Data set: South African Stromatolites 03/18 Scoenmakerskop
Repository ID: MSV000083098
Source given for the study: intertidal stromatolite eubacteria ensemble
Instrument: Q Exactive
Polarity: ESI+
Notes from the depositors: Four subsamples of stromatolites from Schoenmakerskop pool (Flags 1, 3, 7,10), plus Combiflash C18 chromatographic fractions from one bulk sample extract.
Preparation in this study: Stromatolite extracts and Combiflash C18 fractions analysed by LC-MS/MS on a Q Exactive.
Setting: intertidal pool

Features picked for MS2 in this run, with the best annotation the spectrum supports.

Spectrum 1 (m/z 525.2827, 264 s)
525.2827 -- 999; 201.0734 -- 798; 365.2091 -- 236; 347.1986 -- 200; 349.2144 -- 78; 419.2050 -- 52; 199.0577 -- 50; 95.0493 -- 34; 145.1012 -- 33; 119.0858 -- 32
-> Ion C29H42NaO7+, likely [M+Na]+ of C29H42O7; structure open. Confidence 0.98.

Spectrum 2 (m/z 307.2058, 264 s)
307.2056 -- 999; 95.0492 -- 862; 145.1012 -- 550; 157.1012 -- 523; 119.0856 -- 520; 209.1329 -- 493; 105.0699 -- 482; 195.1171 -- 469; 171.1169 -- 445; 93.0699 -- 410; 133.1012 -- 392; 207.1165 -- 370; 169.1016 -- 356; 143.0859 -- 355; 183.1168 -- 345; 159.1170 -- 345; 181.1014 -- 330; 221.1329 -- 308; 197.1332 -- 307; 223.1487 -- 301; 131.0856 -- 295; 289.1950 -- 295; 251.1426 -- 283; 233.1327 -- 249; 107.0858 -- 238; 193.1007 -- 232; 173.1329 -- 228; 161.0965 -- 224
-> Ion formula probably C22H27O+. Confidence 0.81.

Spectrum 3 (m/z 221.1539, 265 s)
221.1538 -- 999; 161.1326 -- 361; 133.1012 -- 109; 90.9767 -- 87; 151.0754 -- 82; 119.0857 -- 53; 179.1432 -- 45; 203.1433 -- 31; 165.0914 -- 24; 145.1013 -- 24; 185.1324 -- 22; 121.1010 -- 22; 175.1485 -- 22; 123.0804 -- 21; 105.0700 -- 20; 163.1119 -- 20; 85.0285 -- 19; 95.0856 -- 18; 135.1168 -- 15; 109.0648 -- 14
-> Composition C14H21O2+; not identified further. Confidence 1.00.

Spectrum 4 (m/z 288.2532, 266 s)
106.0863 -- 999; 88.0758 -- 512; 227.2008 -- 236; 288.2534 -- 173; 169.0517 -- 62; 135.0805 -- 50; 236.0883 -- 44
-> [M+H]+ of C16H33NO3: Lauryl diethanolamide, CCCCCCCCCCCC(=O)N(CCO)CCO, or an isomer much like it. Class: Fatty Acyls. Confidence 0.98.
Chance of each structure for C16H33NO3 [M+H]+: 0.16 Lauryl diethanolamide, CCCCCCCCCCCC(=O)N(CCO)CCO | 0.84 none of these

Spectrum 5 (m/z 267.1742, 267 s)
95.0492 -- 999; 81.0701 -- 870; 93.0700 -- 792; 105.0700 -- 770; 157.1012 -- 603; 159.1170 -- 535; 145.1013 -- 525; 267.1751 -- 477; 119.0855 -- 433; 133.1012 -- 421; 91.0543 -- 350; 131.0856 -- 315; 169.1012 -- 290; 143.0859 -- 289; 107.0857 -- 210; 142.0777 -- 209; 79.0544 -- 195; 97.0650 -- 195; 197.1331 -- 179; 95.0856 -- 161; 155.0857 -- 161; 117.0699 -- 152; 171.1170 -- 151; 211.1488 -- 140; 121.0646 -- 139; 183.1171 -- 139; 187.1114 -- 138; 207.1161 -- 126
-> Composition C19H23O+; not identified further. Class: Steroids and steroid derivatives. Confidence 1.00.

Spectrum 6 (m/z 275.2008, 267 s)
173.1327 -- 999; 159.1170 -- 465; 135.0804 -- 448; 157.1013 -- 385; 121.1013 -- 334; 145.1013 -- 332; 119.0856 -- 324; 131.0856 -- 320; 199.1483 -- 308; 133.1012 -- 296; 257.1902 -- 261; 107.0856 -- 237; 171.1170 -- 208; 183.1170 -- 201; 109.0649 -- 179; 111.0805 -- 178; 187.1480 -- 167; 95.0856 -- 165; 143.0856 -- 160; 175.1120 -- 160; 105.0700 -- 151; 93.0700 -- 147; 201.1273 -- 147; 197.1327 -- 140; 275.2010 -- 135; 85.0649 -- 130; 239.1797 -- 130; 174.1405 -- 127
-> Composition C18H27O2+; not identified further. Class: Prenol lipids. Confidence 1.00.

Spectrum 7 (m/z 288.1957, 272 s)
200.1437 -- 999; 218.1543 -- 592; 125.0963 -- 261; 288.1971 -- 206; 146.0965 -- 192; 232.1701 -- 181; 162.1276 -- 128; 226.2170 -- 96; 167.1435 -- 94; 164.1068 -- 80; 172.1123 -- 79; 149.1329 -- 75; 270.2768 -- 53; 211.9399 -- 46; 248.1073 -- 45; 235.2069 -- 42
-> Composition C18H26NO2+; not identified further. Confidence 0.99.

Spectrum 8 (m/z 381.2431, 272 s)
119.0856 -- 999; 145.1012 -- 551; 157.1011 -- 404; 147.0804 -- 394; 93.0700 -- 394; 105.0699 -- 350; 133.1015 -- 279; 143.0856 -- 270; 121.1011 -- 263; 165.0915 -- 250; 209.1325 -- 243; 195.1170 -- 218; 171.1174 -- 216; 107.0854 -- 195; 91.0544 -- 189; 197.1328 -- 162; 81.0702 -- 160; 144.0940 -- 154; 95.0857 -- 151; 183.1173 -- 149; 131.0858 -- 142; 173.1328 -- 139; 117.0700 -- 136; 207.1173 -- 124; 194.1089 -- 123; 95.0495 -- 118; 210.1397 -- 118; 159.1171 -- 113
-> Ion formula probably C25H33O3+. Confidence 0.79.

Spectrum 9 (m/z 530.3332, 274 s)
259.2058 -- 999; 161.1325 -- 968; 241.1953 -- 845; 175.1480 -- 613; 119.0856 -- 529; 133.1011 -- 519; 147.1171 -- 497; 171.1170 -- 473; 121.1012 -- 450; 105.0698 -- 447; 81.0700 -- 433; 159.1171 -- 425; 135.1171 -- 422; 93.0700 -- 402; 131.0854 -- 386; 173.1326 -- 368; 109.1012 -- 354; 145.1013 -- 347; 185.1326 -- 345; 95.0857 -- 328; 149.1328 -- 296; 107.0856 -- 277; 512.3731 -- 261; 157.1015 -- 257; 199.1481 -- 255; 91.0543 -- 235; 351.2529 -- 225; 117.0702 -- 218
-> Ion C27H48NO9+, likely [M+NH4]+ of C27H44O9; structure open. Confidence 0.97.

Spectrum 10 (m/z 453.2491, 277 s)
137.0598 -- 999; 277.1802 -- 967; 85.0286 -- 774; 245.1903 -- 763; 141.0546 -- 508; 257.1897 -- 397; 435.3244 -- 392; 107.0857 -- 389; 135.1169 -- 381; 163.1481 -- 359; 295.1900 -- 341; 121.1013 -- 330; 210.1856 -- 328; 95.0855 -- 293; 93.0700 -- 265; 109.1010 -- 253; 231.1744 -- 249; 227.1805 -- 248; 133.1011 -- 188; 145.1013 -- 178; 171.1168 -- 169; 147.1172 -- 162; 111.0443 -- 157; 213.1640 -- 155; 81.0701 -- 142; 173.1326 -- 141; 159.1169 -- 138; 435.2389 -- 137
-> Ion formula probably C24H37O8+. Confidence 0.81.

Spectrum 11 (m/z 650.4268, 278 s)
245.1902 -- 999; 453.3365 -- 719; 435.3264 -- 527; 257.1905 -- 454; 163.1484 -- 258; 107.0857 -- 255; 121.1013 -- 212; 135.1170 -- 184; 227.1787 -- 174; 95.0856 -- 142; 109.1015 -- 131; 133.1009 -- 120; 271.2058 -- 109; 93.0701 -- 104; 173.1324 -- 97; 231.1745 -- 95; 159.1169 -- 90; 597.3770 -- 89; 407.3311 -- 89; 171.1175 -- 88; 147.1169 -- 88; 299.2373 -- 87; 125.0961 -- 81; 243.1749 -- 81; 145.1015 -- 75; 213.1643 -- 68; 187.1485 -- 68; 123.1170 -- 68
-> Ion C36H60NO9+, likely [M+NH4]+ of C36H56O9; structure open. Confidence 0.99.

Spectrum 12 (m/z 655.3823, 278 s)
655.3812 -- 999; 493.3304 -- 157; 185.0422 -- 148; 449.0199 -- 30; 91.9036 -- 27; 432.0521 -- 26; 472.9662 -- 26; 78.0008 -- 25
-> Composition C36H56NaO9+; not identified further. Confidence 0.92.

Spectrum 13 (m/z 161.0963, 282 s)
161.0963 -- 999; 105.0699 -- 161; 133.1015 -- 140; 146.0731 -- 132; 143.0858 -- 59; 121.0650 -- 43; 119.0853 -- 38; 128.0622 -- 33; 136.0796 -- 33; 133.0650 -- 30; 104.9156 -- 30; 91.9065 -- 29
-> Composition C11H13O+; not identified further. Confidence 1.00.

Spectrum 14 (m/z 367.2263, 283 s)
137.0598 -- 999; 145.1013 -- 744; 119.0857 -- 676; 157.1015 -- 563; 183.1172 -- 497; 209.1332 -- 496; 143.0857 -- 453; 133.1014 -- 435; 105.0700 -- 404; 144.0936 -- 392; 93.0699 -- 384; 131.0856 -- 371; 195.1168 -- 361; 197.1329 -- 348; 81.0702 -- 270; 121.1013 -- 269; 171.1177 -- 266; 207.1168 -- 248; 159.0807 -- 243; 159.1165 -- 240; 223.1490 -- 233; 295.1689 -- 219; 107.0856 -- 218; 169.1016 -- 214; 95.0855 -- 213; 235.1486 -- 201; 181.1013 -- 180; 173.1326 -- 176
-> Composition C24H31O3+; not identified further. Confidence 1.00.

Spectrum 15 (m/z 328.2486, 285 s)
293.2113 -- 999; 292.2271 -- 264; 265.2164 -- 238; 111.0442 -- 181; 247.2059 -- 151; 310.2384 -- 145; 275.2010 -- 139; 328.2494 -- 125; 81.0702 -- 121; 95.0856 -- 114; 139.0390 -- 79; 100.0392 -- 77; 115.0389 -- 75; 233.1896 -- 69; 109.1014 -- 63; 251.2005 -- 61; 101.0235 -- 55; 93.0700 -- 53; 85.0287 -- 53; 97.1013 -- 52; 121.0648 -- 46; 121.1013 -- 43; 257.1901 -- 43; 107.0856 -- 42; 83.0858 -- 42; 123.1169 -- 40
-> Composition C18H34NO4+; not identified further. Confidence 1.00.

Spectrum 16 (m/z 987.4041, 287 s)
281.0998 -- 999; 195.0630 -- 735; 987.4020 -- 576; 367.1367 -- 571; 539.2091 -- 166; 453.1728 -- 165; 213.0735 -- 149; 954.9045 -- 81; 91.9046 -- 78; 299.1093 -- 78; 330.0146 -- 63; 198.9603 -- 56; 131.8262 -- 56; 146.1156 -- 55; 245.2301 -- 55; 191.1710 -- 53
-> Ion C44H68NaO23+, likely [M+Na]+ of C44H68O23; structure open. Class: Carboxylic acids and derivatives. Confidence 0.92.
Chance of each structure for C44H68O23 [M+Na]+: 0.22 CC(O)CC(=O)OC(C)CC(=O)OC(C)CC(=O)OC(C)CC(=O)OC(C)CC(=O)OC(C)CC(=O)OC(C)CC(=O)OC(C)CC(=O)OC(C)CC(=O)OC(C)CC(=O)OC(C)CC(=O)O (in silico) | 0.78 none of these

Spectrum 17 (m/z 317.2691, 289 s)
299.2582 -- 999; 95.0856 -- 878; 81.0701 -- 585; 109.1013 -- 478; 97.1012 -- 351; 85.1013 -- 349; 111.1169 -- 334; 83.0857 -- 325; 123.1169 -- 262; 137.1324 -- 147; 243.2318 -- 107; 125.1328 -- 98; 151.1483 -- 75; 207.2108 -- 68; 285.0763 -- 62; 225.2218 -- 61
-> [M+H]+ of MG 15:0, C18H36O4. Confidence 0.97.

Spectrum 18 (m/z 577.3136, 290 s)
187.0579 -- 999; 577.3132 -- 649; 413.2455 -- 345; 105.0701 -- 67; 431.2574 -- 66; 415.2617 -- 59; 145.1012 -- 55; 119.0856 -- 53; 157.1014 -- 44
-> Ion C33H46NaO7+, likely [M+Na]+ of C33H46O7; structure open. Confidence 0.98.

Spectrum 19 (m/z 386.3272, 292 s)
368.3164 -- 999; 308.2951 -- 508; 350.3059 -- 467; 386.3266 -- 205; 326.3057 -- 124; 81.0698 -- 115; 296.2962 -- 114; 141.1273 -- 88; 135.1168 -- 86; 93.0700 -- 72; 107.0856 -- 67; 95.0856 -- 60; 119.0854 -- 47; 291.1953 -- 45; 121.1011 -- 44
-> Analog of Cer 20:1;O2; mass difference +44.0262, +C2H4O. Formula C22H43NO4, [M+H]+. The formula is firmer than the structure.

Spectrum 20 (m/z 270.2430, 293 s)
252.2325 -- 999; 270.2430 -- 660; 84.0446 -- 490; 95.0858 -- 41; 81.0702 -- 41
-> Composition C16H32NO2+; not identified further. Confidence 0.98.
Chance of each structure for C16H31NO2 [M+H]+: 0.12 CCCCCCCCCCCC(O)C1CCC(=O)N1 (in silico) | 0.88 none of these

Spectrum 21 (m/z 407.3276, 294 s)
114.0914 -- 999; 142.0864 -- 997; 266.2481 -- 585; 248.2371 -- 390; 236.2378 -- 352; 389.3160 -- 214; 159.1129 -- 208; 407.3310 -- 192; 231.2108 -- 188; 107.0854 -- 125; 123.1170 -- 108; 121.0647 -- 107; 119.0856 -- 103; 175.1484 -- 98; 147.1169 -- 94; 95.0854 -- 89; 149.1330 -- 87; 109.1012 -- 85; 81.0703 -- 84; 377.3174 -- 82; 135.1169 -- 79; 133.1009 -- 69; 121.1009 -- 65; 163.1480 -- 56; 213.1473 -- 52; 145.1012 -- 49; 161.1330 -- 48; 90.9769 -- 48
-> Composition C24H43N2O3+; not identified further. Class: Carboxylic acids and derivatives. Confidence 0.98.

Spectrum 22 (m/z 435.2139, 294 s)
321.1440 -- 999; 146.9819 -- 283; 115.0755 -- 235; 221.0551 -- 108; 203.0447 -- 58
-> Ion C18H37NaO8P+, likely [M+Na]+ of C18H37O8P; structure open. Class: Organic phosphoric acids and derivatives. Confidence 0.98.
Chance of each structure for C18H37O8P [M+Na]+: 0.11 bis(2-butoxyethyl) 2-(4-oxobutoxy)ethyl phosphate, CCCCOCCOP(=O)(OCCOCCCC)OCCOCCCC=O | 0.08 CCCCOCCOP(=O)(OCCOCCCC)OCCOC(=O)CCC (in silico) | 0.03 CCCCOCCOP(=O)(OCCOCCCC)OCCOC(=O)C(C)C (in silico) | 0.78 none of these
